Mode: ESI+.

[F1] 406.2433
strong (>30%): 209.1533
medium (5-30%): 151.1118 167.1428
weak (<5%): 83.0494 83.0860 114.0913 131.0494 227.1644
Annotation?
Fragment formulas: 209.1533 C13H21O2+, 167.1428 C11H19O+, 151.1118 C10H15O+, 83.0860 C6H11+. Likely formula C19H32O8 ([M+NH4]+, ion C19H36NO8+). tR 425 s.

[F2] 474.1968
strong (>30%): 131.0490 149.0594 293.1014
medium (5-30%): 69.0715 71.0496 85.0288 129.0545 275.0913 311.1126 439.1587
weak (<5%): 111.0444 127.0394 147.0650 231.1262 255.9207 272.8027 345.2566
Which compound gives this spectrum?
Main product ions: 311.1126 C15H19O7+, 293.1014 C15H17O6+, 149.0594 C9H9O2+, 131.0490 C9H7O+, 85.0288 C4H5O2+, 71.0496 C4H7O+. Level 3: related to the [M+NH4]+ ion of Teucardoside, CC1=CC(=O)C2(OC3OC(C)C(O)C(O)C3O)C=COC(OC3OC(CO)C(O)C(O)C3O)C12, with -H2O2 (-34.0055 Da). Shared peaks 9, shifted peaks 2. So [M+NH4]+ of C21H28O11. Reads as H2O2 fewer. The scaffold is a hypothesis. tR 428 s.

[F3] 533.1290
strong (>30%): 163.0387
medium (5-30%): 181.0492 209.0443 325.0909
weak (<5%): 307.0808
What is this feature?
Fragment formulas: 209.0443 C10H9O5+, 163.0387 C9H7O3+. Likely formula C25H24O13 ([M+H]+, ion C25H25O13+). tR 432 s.

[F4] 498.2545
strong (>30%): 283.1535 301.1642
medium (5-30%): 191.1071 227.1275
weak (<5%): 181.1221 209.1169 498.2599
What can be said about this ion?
Peaks explained: 301.1642 C15H25O6+, 227.1275 C12H19O4+, 209.1169 C12H17O3+, 191.1071 C12H15O2+. Likely formula C21H36O12 ([M+NH4]+, ion C21H40NO12+). tR 433 s.

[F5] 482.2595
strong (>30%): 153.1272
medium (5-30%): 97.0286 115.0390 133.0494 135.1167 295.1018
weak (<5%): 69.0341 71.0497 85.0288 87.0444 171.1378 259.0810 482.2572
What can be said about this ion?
Likely formula C21H36O11 ([M+NH4]+, ion C21H40NO11+). tR 436 s.
Structure candidates for C21H36O11 [M+NH4]+, most likely first: C=CC1(C)CCC(C(C)(C)OC2OC(COC3OCC(O)(CO)C3O)C(O)C(O)C2O)O1 (0.13); CC1(C)C2CCC(O)(COC3OC(COC4OCC(O)(CO)C4O)C(O)C(O)C3O)C1C2 (0.04); CC1(C)OC2(C)CCC1CC2OC1OC(COC2OCC(O)(CO)C2O)C(O)C(O)C1O (0.04); Linalool oxide D 3-[apiosyl-(1->6)-glucoside], C=CC1(C)CCC(OC2OC(COC3OCC(O)(CO)C3O)C(O)C(O)C2O)C(C)(C)O1 (0.04); other (0.75)

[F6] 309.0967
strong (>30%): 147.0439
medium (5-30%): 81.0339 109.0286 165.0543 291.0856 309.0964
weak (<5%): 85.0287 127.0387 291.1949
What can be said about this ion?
Fragments: 291.0856 C15H15O6+, 147.0439 C9H7O2+, 81.0339 C5H5O+. The ion is C15H17O7+. Likely class: Cinnamic acids and derivatives. tR 436 s.

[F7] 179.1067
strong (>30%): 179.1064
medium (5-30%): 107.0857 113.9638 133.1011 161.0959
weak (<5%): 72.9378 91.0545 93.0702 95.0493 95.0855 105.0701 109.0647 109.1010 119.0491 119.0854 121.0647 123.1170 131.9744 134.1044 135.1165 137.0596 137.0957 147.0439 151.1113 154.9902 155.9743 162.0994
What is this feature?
Fragment formulas: 161.0959 C11H13O+, 133.1011 C10H13+, 107.0857 C8H11+, 93.0702 C7H9+. The ion is C11H15O2+. tR 439 s.

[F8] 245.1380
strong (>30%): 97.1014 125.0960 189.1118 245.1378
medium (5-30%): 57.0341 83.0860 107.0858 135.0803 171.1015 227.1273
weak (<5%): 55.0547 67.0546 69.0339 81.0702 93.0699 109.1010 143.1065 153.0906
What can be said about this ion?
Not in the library, but it fragments like Diethyl 2-methyl-3-oxosuccinate (CCOC(=O)C(=O)C(C)C(=O)OCC) offset by +42.0470 = +C3H6. (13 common, 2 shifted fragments) Ion C12H21O5+, neutral C12H20O5. Treat the relationship as a lead only. tR 444 s.

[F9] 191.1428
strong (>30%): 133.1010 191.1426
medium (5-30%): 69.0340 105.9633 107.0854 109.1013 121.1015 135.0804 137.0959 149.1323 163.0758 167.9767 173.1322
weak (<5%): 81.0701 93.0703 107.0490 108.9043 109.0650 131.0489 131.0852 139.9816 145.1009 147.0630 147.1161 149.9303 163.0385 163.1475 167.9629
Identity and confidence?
Fragments: 173.1322 C13H17+, 137.0959 C9H13O+, 133.1010 C10H13+. The ion is C13H19O+. tR 446 s.

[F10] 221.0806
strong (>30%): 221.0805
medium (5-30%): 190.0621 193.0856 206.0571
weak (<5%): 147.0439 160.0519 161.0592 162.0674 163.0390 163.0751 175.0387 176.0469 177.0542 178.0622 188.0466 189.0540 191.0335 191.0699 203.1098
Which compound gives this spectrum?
Main product ions: 193.0856 C11H13O3+, 191.0699 C11H11O3+, 191.0335 C10H7O4+, 189.0540 C11H9O3+. The ion is C12H13O4+. Likely class: Cinnamic acids and derivatives. May be an in-source fragment. tR 446 s.

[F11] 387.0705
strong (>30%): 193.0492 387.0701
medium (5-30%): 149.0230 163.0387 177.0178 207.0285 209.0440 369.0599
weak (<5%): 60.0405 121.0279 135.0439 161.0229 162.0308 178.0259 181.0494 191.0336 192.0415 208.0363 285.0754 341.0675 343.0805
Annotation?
Fragment formulas: 369.0599 C19H13O8+, 209.0440 C10H9O5+, 207.0285 C10H7O5+, 193.0492 C10H9O4+, 177.0178 C9H5O4+, 163.0387 C9H7O3+. Tentative composition C19H15O9+. tR 447 s.

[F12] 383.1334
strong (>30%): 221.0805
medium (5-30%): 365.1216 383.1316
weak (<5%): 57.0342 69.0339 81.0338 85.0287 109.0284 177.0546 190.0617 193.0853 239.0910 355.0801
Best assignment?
The ion is C18H23O9+. Likely class: Cinnamic acids and derivatives. tR 449 s.

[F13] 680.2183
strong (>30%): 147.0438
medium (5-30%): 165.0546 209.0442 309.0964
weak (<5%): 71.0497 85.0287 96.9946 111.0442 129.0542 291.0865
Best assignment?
Fragments: 309.0964 C15H17O7+, 209.0442 C10H9O5+, 147.0438 C9H7O2+. Tentative composition C31H38NO16+. tR 451 s.

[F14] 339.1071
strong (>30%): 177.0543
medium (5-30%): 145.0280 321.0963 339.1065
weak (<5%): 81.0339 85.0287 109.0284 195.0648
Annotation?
Peaks explained: 321.0963 C16H17O7+, 177.0543 C10H9O3+, 109.0284 C6H5O2+, 81.0339 C5H5O+. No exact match. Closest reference: Glucopyranose, 1-O-[(2E)-3-(2-hydroxyphenyl)-1-oxo-2-propen-1-yl]-, O=C(C=Cc1ccccc1O)OC1OC(CO)C(O)C(O)C1O ([M+H-H2O]+ 309.0969), shifted by +30.0106 (+CH2O). (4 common, 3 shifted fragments) Ion formula C16H19O8+. The formula is firmer than the structure. tR 453 s.

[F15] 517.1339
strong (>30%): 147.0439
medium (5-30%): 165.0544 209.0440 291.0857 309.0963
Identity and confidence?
Peaks explained: 209.0440 C10H9O5+, 165.0544 C9H9O3+, 147.0439 C9H7O2+. The ion is C25H25O12+. tR 453 s.

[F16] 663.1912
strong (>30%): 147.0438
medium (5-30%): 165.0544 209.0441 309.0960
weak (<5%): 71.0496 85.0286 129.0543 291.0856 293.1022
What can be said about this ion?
Fragments: 309.0960 C15H17O7+, 291.0856 C15H15O6+, 209.0441 C10H9O5+, 165.0544 C9H9O3+, 147.0438 C9H7O2+. The ion is C31H35O16+. tR 454 s.

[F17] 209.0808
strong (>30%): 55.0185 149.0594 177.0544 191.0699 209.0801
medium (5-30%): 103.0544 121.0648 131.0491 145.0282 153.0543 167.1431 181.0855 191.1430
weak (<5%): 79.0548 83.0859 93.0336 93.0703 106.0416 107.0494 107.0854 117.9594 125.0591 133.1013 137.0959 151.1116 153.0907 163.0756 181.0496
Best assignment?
Tentative: Sinapaldehyde (C11H12O4, [M+H]+), COc1cc(C=CC=O)cc(OC)c1O, or a close isomer. tR 459 s.

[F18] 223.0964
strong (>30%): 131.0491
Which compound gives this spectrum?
The ion is C12H15O4+. tR 461 s.
Structure candidates for C12H14O4 [M+H]+, most likely first: 2,3-dihydroxypropyl (E)-3-phenylprop-2-enoate, O=C(C=Cc1ccccc1)OCC(O)CO (0.21); coniferyl acetate, COc1cc(C=CCOC(C)=O)ccc1O (0.09); 4-(4-hydroxy-3,5-dimethoxyphenyl)but-3-en-2-one, COc1cc(C=CC(C)=O)cc(OC)c1O (0.06); other (0.64)

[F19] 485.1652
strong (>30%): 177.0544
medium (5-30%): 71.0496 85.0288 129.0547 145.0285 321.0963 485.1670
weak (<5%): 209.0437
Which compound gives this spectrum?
Fragments: 177.0544 C10H9O3+, 129.0547 C6H9O3+, 85.0288 C4H5O2+, 71.0496 C4H7O+. The ion is C22H29O12+. tR 467 s.

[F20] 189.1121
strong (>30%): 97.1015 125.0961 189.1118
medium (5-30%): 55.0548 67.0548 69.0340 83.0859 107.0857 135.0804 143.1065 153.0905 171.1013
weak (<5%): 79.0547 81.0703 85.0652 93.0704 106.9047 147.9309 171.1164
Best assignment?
Main product ions: 125.0961 C8H13O+, 97.1015 C7H13+, 83.0859 C6H11+. [M+H]+, C9H16O4, C(CCCCCCC(=O)O)C(=O)O, Azelaic acid [level 2]. tR 469 s.

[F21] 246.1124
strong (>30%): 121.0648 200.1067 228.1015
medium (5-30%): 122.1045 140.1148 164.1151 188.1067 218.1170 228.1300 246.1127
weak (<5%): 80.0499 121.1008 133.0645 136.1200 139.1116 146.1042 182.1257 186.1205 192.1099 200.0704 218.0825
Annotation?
Fragment formulas: 228.1015 C14H14NO2+, 200.1067 C13H14NO+, 121.0648 C8H9O+. The ion is C14H16NO3+. tR 478 s.

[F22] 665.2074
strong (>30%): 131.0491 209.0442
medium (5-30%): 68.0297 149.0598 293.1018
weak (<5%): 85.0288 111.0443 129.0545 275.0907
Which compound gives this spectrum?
Assigned ions: 209.0442 C10H9O5+, 131.0491 C9H7O+. Tentative composition C31H37O16+. tR 482 s.

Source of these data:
Organism: Solanum
Mass spectrometer: Q Exactive Plus
Preparation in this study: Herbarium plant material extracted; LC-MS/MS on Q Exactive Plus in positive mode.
Method: positive mode, Q Exactive Plus
Material: herbarium plant specimen
Dataset: RFA Herbarium Solanum samples 2018
Tags: Solanum, Herbarium
